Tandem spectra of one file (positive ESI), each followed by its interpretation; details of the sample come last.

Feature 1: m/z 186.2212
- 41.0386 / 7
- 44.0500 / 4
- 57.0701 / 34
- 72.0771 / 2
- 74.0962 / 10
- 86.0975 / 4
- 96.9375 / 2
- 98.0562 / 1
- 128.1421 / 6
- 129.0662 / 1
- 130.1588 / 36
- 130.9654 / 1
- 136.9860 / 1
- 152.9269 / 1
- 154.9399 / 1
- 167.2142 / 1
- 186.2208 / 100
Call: The ion is C12H28N+. Likely class: Organonitrogen compounds. Estimated probability 1.00.
Peaks:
186.2208 = C12H28N+ (precursor)
130.1588 = C8H20N+ loss of C4H8
128.1421 = C8H18N+ loss of C4H10
74.0962 = C4H12N+
57.0701 = C4H9+
44.0500 = C2H6N+
41.0386 = C3H5+

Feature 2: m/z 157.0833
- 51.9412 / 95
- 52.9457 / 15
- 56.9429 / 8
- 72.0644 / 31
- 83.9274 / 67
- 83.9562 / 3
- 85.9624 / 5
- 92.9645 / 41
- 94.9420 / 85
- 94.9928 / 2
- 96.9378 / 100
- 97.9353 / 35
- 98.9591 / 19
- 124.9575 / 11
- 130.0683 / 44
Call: No annotation.

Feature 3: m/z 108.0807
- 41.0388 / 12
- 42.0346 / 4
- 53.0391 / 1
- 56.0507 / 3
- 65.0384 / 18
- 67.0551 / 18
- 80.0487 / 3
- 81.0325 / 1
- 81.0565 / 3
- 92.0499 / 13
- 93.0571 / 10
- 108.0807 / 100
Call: C7H9N, seen as [M+H]+. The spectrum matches 2,6-Dimethylpyridine, Cc1cccc(C)n1 (MSI level 2). Belongs to Organoheterocyclic compounds / Pyridines and derivatives. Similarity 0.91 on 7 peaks.
Peaks:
108.0807 = C7H10N+ (precursor)
93.0571 = C6H7N+•
92.0499 = C6H6N+ loss of CH4
80.0487 = C5H6N+ loss of C2H4
65.0384 = C5H5+ loss of C2H5N
42.0346 = C2H4N+ loss of C5H6
41.0388 = C3H5+ loss of C4H5N

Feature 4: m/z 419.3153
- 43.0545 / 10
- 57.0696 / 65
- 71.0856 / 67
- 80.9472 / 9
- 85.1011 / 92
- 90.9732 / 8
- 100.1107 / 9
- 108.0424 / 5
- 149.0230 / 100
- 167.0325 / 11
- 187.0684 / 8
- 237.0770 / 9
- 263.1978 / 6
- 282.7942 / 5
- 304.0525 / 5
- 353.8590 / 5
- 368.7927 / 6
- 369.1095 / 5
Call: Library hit: Bis(3,5,5-trimethylhexyl) phthalate; C26H42O4; [M+H]+; CC(CCOC(=O)c1ccccc1C(=O)OCCC(C)CC(C)(C)C)CC(C)(C)C. Alternative with the same formula: Maxacalcitol (C=C1C(=CC=C2CCCC3(C)C2CCC3C(C)OCCC(C)(C)O)CC(O)CC1O). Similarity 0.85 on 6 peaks.
Peaks:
167.0325 = C8H7O4+
149.0230 = C8H5O3+
85.1011 = C6H13+
71.0856 = C5H11+
57.0696 = C4H9+
43.0545 = C3H7+

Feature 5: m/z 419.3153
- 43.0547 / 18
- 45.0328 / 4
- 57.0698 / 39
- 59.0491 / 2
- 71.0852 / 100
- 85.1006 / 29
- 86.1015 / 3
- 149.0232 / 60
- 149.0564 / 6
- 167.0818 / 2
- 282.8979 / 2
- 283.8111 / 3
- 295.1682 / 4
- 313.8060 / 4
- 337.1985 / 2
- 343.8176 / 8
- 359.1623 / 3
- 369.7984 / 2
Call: C26H42O4, seen as [M+H]+. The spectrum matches Bis(3,5,5-trimethylhexyl) phthalate, CC(CCOC(=O)c1ccccc1C(=O)OCCC(C)CC(C)(C)C)CC(C)(C)C (MSI level 2). Ambiguous: Maxacalcitol (C=C1C(=CC=C2CCCC3(C)C2CCC3C(C)OCCC(C)(C)O)CC(O)CC1O) fits too. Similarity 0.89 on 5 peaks.
Peaks:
149.0232 = C8H5O3+
85.1006 = C6H13+
71.0852 = C5H11+
57.0698 = C4H9+
43.0547 = C3H7+

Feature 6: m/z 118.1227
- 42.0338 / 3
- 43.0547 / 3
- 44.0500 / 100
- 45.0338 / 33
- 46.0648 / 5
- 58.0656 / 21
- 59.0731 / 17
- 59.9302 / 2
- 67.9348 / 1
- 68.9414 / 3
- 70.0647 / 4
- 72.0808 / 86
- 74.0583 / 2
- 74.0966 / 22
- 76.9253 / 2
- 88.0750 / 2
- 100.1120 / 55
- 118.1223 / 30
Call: [M+H]+ of N,N-Diethylethanolamine (C6H15NO); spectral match. CCN(CC)CCO. Compound class: Organic nitrogen compounds / Organonitrogen compounds. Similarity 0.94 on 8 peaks.
Peaks:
118.1223 = C6H16NO+ (precursor)
100.1120 = C6H14N+ loss of H2O
74.0966 = C4H12N+ loss of C2H4O
72.0808 = C4H10N+ loss of C2H6O
70.0647 = C4H8N+ loss of C2H8O
58.0656 = C3H8N+ loss of C3H8O
46.0648 = C2H8N+ loss of C4H8O
45.0338 = C2H5O+ loss of C4H11N
44.0500 = C2H6N+ loss of C4H10O

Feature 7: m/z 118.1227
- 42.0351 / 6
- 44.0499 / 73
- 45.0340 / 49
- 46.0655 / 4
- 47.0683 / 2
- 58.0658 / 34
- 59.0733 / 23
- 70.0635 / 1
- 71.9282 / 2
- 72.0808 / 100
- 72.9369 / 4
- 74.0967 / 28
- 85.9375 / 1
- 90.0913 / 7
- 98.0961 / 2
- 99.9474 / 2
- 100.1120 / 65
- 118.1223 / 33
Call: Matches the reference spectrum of N,N-Diethylethanolamine. Formula C6H15NO, ion [M+H]+, structure CCN(CC)CCO. Belongs to Organic nitrogen compounds > Organonitrogen compounds. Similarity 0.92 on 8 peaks.
Peaks:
118.1223 = C6H16NO+ (precursor)
100.1120 = C6H14N+ loss of H2O
74.0967 = C4H12N+ loss of C2H4O
72.0808 = C4H10N+ loss of C2H6O
58.0658 = C3H8N+ loss of C3H8O
46.0655 = C2H8N+ loss of C4H8O
45.0340 = C2H5O+ loss of C4H11N
44.0499 = C2H6N+ loss of C4H10O

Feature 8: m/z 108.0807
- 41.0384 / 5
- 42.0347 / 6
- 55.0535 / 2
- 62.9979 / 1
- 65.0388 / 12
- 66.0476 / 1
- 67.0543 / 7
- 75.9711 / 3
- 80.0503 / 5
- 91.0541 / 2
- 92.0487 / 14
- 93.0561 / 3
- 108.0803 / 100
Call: Putatively 2,6-Dimethylpyridine (C7H9N, [M+H]+): Cc1cccc(C)n1. Belongs to Organoheterocyclic compounds / Pyridines and derivatives. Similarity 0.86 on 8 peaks.
Peaks:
108.0803 = C7H10N+ (precursor)
93.0561 = C6H7N+•
92.0487 = C6H6N+ loss of CH4
80.0503 = C5H6N+ loss of C2H4
67.0543 = C5H7+ loss of C2H3N
65.0388 = C5H5+ loss of C2H5N
42.0347 = C2H4N+ loss of C5H6
41.0384 = C3H5+ loss of C4H5N

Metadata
Source: Homo sapiens
Mass spectrometer: 6545 Q-TOF LC/MS
Title: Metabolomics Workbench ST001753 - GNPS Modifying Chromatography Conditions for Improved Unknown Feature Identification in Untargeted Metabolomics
Keywords: GNPS
